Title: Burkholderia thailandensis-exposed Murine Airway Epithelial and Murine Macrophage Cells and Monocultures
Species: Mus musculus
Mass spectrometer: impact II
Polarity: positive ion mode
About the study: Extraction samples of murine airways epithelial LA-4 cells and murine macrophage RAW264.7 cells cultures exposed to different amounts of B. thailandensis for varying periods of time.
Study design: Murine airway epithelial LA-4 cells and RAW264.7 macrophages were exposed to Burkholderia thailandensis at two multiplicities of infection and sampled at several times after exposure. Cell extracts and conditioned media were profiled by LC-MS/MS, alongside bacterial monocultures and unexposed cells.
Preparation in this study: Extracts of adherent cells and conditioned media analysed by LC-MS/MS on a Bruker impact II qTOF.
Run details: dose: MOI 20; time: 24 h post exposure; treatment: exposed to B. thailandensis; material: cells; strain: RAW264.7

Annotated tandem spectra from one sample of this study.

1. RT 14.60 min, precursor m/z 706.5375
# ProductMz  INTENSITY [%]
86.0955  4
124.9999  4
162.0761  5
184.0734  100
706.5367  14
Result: Peaks explained: 162.0761 C6H12NO4+, 86.0955 C5H12N+. Level 3: PC 30:0 | C38H76NO8P | [M+H]+.

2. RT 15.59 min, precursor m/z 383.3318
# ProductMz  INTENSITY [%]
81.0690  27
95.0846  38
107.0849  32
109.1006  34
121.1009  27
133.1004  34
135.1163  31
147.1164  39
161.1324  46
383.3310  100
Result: Ion formula C27H43O+; adduct and structure open. Class: Steroids and steroid derivatives.
Possible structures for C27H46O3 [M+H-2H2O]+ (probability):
0.06 Dihydroxycholesterol, CC(CCCC(C)C1CCC2C3CC=C4CC(O)CCC4(C)C3CCC12C)C(O)O
0.04 CC(CCCC(C)C1CCC2C3CC=C4CC(O)CCC4(C)C3CCC12C)COO
0.90 not listed

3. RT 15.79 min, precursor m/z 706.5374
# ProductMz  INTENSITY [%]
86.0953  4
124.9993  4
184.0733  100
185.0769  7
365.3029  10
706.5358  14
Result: Fragments are those of a phosphatidylcholine. Mass fits PC 30:0, C38H76NO8P, as [M+H]+. Only the total of carbons and double bonds is known.

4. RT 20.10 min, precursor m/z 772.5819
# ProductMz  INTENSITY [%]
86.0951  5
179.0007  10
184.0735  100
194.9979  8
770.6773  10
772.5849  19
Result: Level 4: C43H83NO8P+.

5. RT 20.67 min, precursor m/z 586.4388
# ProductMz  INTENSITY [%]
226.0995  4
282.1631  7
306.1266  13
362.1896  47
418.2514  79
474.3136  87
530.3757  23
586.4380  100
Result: Not annotated.

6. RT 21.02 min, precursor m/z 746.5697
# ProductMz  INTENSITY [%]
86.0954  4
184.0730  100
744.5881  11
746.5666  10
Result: Ion C41H81NO8P+, likely [M+H]+ of C41H80NO8P; structure open. Class: Glycerophospholipids.

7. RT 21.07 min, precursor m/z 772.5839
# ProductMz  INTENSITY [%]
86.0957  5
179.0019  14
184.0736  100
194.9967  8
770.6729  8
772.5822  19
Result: Formula only (level 4): ion C43H83NO8P+; adduct uncertain.

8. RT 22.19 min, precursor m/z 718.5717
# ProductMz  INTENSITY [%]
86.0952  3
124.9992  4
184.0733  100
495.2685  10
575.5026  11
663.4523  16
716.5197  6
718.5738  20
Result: Level 3: PC O-32:1 | C40H80NO7P | [M+H]+.
